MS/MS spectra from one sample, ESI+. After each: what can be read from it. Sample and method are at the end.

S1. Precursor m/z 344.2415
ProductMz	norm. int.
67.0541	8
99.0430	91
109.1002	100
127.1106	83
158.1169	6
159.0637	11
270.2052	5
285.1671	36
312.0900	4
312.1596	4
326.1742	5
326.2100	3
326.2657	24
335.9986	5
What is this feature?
The ion is C18H34NO5+. RT 6.2 min.
Annotated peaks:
  285.1671 = C15H25O5+ loss of C3H9N
  270.2052 = C15H28NO3+ loss of C3H6O2
  159.0637 = C7H11O4+
  158.1169 = C8H16NO2+
  127.1106 = C8H15O+
  109.1002 = C8H13+
  99.0430 = C5H7O2+
  67.0541 = C5H7+

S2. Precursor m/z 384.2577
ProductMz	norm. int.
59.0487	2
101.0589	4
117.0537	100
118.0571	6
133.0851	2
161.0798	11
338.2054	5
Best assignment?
Ion C17H38NO8+, likely [M+NH4]+ of C17H34O8; structure open. Class: Carboxylic acids and derivatives. RT 4.2 min.
Annotated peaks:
  161.0798 = C7H13O4+
  117.0537 = C5H9O3+

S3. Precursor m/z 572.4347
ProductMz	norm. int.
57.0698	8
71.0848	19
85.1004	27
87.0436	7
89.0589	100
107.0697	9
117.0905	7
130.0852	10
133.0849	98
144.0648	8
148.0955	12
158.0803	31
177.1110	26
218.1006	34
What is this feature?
The ion is C28H62NO10+. Class: Organooxygen compounds. RT 9.4 min.
Annotated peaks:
  218.1006 = C9H16NO5+
  177.1110 = C8H17O4+
  158.0803 = C7H12NO3+
  133.0849 = C6H13O3+
  117.0905 = C6H13O2+
  107.0697 = C4H11O3+
  89.0589 = C4H9O2+
  87.0436 = C4H7O2+
  85.1004 = C6H13+
  71.0848 = C5H11+
  57.0698 = C4H9+

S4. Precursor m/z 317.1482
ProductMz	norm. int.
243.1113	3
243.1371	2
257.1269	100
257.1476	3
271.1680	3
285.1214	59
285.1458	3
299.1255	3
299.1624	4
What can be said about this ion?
Ion C17H21N2O4+, likely [M+H]+ of C17H20N2O4; structure open. RT 6.2 min.
Possible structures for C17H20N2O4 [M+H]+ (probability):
  C=CC1=C(C)C(=CC2=C(C)C(CCC(=O)OC)C(=O)N2)NC1=O (in silico) 14%
  CCC1=C(C=C2NC(=O)C(C=CC(=O)OC)=C2C)NC(=O)C1C (in silico) 4%
  not listed 82%
Annotated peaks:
  285.1214 = C16H17N2O3+ loss of CH4O
  257.1269 = C15H17N2O2+ loss of C2H4O2

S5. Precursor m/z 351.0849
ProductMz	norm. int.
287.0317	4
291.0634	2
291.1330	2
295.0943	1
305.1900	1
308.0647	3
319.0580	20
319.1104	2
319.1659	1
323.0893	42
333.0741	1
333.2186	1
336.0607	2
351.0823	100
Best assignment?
The ion is C20H15O6+. RT 5.1 min.
Annotated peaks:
  351.0823 = C20H15O6+ (precursor)
  323.0893 = C19H15O5+ loss of CO
  319.0580 = C19H11O5+ loss of CH4O
  291.0634 = C18H11O4+ loss of C2H4O2

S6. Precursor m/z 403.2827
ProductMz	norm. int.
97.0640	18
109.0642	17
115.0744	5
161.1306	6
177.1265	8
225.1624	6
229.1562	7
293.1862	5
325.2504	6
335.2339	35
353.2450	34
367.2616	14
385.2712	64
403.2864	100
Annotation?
No annotation. RT 9.3 min.

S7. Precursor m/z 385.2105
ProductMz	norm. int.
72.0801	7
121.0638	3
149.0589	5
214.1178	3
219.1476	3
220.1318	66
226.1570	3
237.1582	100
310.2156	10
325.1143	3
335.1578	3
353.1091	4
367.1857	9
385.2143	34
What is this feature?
The ion is C22H29N2O4+. RT 5.0 min.
Annotated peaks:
  237.1582 = C13H21N2O2+
  220.1318 = C13H18NO2+
  149.0589 = C9H9O2+
  72.0801 = C4H10N+

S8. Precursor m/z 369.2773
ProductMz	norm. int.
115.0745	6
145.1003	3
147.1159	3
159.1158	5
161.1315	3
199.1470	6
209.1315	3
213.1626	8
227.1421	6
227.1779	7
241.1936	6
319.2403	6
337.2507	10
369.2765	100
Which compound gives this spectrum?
The ion is C25H37O2+. Class: Steroids and steroid derivatives. RT 8.8 min.
Annotated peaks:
  369.2765 = C25H37O2+ (precursor)
  337.2507 = C24H33O+ loss of CH4O
  319.2403 = C24H31+ loss of CH6O2
  241.1936 = C18H25+
  227.1779 = C17H23+
  227.1421 = C16H19O+
  213.1626 = C16H21+
  209.1315 = C16H17+
  199.1470 = C15H19+
  161.1315 = C12H17+
  159.1158 = C12H15+
  147.1159 = C11H15+
  145.1003 = C11H13+
  115.0745 = C6H11O2+

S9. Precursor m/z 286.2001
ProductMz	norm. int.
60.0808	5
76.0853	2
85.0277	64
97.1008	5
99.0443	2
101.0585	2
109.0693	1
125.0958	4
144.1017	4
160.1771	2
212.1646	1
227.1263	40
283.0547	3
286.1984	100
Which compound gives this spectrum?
Fragments are those of a acylcarnitine. Mass fits CAR 8:1, C15H27NO4, as [M+H]+. RT 5.0 min.
Annotated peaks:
  286.1984 = C15H28NO4+ (precursor)
  227.1263 = C12H19O4+ loss of C3H9N
  144.1017 = C7H14NO2+
  125.0958 = C8H13O+
  97.1008 = C7H13+
  85.0277 = C4H5O2+
  60.0808 = C3H10N+

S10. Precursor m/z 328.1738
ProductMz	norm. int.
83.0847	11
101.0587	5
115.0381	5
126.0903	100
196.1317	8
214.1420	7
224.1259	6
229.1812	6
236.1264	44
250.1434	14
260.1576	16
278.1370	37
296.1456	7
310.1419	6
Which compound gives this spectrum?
The ion is C16H26NO6+. RT 5.6 min.
Annotated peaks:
  278.1370 = C15H20NO4+ loss of CH6O2
  236.1264 = C13H18NO3+ loss of C3H8O3
  224.1259 = C12H18NO3+
  214.1420 = C11H20NO3+
  196.1317 = C11H18NO2+
  126.0903 = C7H12NO+
  115.0381 = C5H7O3+
  101.0587 = C5H9O2+
  83.0847 = C6H11+

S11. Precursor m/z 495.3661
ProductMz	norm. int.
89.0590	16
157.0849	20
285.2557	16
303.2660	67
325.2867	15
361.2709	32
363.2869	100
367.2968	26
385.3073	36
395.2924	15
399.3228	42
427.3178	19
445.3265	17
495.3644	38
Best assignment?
Ion C29H51O6+, likely [M+H]+ of C29H50O6; structure open. RT 11.2 min.
Annotated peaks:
  495.3644 = C29H51O6+ (precursor)
  445.3265 = C28H45O4+ loss of CH6O2
  427.3178 = C28H43O3+ loss of CH8O3
  399.3228 = C27H43O2+ loss of C2H8O4
  395.2924 = C27H39O2+
  385.3073 = C26H41O2+
  367.2968 = C26H39O+
  363.2869 = C23H39O3+
  361.2709 = C23H37O3+
  303.2660 = C21H35O+
  285.2557 = C21H33+
  157.0849 = C8H13O3+

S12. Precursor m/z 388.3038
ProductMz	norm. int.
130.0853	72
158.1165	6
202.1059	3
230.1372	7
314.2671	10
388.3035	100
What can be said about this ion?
Tentative composition C21H42NO5+. RT 8.6 min.
Annotated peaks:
  388.3035 = C21H42NO5+ (precursor)
  314.2671 = C18H36NO3+ loss of C3H6O2
  230.1372 = C11H20NO4+
  158.1165 = C8H16NO2+
  130.0853 = C6H12NO2+

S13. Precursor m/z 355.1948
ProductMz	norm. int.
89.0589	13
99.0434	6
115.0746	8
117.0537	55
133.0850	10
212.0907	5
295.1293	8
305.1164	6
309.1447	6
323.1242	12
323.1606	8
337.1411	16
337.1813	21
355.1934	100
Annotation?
Ion C15H31O9+, likely [M+H]+ of C15H30O9; structure open. RT 3.7 min.
Possible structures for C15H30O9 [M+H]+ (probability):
  COC(=O)COCCOCCOCCOCCOCCOCCO 38%
  O=C(O)CCOCCOCCOCCOCCOCCOCCO 13%
  not listed 49%
Annotated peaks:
  355.1934 = C15H31O9+ (precursor)
  133.0850 = C6H13O3+
  117.0537 = C5H9O3+
  115.0746 = C6H11O2+
  99.0434 = C5H7O2+
  89.0589 = C4H9O2+

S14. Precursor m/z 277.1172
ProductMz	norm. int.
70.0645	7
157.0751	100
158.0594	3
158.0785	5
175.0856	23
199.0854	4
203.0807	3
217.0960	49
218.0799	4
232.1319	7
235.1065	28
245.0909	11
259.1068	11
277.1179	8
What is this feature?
Ion C14H17N2O4+, likely [M+H]+ of C14H16N2O4; structure open. RT 3.8 min.
Possible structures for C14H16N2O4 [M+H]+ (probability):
  COC(=O)C1CC2(O)c3ccccc3NC2N1C(C)=O 14%
  COC(=O)C(Cc1c(O)[nH]c2ccccc12)NC(C)=O 5%
  methyl 2-acetamido-3-(1-hydroxyindol-3-yl)propanoate, COC(=O)C(Cc1cn(O)c2ccccc12)NC(C)=O 4%
  not listed 77%
Annotated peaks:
  277.1179 = C14H17N2O4+ (precursor)
  259.1068 = C14H15N2O3+ loss of H2O
  245.0909 = C13H13N2O3+ loss of CH4O
  235.1065 = C12H15N2O3+ loss of C2H2O
  217.0960 = C12H13N2O2+ loss of C2H4O2
  199.0854 = C12H11N2O+ loss of C2H6O3
  175.0856 = C10H11N2O+
  157.0751 = C10H9N2+
  70.0645 = C4H8N+

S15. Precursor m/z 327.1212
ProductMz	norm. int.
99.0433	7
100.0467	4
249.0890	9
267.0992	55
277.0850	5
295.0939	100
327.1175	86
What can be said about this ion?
The ion is C19H19O5+. RT 6.9 min.
Annotated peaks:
  327.1175 = C19H19O5+ (precursor)
  295.0939 = C18H15O4+ loss of CH4O
  277.0850 = C18H13O3+ loss of CH6O2
  267.0992 = C17H15O3+ loss of C2H4O2
  249.0890 = C17H13O2+ loss of C2H6O3
  99.0433 = C5H7O2+

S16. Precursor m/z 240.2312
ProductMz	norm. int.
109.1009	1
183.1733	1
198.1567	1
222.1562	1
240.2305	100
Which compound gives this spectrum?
The ion is C15H30NO+. Possibly formed in the source. RT 7.6 min.
Annotated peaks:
  240.2305 = C15H30NO+ (precursor)
  183.1733 = C12H23O+ loss of C3H7N
  109.1009 = C8H13+

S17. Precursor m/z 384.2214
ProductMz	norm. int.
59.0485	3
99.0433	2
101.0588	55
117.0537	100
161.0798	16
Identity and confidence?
Ion C16H34NO9+, likely [M+NH4]+ of C16H30O9; structure open. RT 5.2 min.
Possible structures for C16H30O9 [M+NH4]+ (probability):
  CCOC(=O)CCOCCOCCOCCOCCOCC(=O)OC 10%
  COC(=O)COCCOCCOCCOCCOCCOCC(C)=O (in silico) 5%
  not listed 85%
Annotated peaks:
  161.0798 = C7H13O4+
  117.0537 = C5H9O3+
  101.0588 = C5H9O2+

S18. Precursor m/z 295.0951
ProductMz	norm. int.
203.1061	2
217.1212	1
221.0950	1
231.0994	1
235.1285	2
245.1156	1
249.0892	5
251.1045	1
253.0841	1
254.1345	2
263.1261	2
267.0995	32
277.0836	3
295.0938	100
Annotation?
The ion is C18H15O4+. RT 6.9 min.
Annotated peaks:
  295.0938 = C18H15O4+ (precursor)
  277.0836 = C18H13O3+ loss of H2O
  267.0995 = C17H15O3+ loss of CO
  253.0841 = C16H13O3+ loss of C2H2O
  249.0892 = C17H13O2+ loss of CH2O2
  221.0950 = C16H13O+ loss of C2H2O3

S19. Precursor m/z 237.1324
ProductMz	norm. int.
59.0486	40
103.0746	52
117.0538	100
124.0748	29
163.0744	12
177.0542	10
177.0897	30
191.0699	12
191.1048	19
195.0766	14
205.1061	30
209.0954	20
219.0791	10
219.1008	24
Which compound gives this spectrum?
Ion C10H21O6+, likely [M+H]+ of C10H20O6; structure open. RT 3.5 min.
Possible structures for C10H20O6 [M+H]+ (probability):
  methyl 2-[2-[2-(2-methoxyethoxy)ethoxy]ethoxy]acetate, COCCOCCOCCOCC(=O)OC 19%
  2-methoxyethyl 2-[2-(2-methoxyethoxy)ethoxy]acetate, COCCOCCOCC(=O)OCCOC 6%
  3-[2-[2-(2-methoxyethoxy)ethoxy]ethoxy]propanoic acid, COCCOCCOCCOCCC(=O)O 5%
  2-[2-(2-methoxyethoxy)ethoxy]ethyl 2-methoxyacetate, COCCOCCOCCOC(=O)COC 3%
  not listed 67%
Annotated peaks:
  205.1061 = C9H17O5+ loss of CH4O
  117.0538 = C5H9O3+
  103.0746 = C5H11O2+
  59.0486 = C3H7O+

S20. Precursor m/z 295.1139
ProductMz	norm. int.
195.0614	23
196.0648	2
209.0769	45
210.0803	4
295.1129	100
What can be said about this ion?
Ion C13H20NaO6+, likely [M+Na]+ of C13H20O6; structure open. RT 7.5 min.
Possible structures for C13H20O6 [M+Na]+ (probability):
  CCC1CC(=O)OC(C)CC(=O)OC(C)CC(=O)O1 17%
  CC1CCC(=O)OC(C)CC(=O)OC(C)CC(=O)O1 (in silico) 11%
  not listed 72%
Annotated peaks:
  295.1129 = C13H20NaO6+ (precursor)
  209.0769 = C9H14NaO4+ loss of C4H6O2
  195.0614 = C8H12NaO4+

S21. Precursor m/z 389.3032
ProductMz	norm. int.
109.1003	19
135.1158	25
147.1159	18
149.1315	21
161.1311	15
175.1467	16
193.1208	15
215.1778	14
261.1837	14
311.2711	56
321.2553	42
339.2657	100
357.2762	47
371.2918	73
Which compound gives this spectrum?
The ion is C25H41O3+. Class: Steroids and steroid derivatives. RT 9.9 min.
Annotated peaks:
  371.2918 = C25H39O2+ loss of H2O
  357.2762 = C24H37O2+ loss of CH4O
  339.2657 = C24H35O+ loss of CH6O2
  321.2553 = C24H33+ loss of CH8O3
  311.2711 = C23H35+ loss of C2H6O3
  261.1837 = C17H25O2+
  215.1778 = C16H23+
  193.1208 = C12H17O2+
  175.1467 = C13H19+
  161.1311 = C12H17+
  149.1315 = C11H17+
  147.1159 = C11H15+
  135.1158 = C10H15+
  109.1003 = C8H13+

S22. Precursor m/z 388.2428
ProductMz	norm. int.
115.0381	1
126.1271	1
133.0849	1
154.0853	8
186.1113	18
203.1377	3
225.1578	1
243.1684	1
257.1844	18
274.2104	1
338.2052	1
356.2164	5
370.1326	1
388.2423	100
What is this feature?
The ion is C18H34N3O6+. RT 2.5 min.
Annotated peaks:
  388.2423 = C18H34N3O6+ (precursor)
  356.2164 = C17H30N3O5+ loss of CH4O
  338.2052 = C17H28N3O4+ loss of CH6O2
  274.2104 = C13H28N3O3+
  257.1844 = C13H25N2O3+
  243.1684 = C12H23N2O3+
  225.1578 = C12H21N2O2+
  203.1377 = C9H19N2O3+
  186.1113 = C9H16NO3+
  154.0853 = C8H12NO2+
  133.0849 = C6H13O3+
  126.1271 = C8H16N+
  115.0381 = C5H7O3+

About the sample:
Source given for the study: environmental samples
MS platform: LTQ Orbitrap Elite
Study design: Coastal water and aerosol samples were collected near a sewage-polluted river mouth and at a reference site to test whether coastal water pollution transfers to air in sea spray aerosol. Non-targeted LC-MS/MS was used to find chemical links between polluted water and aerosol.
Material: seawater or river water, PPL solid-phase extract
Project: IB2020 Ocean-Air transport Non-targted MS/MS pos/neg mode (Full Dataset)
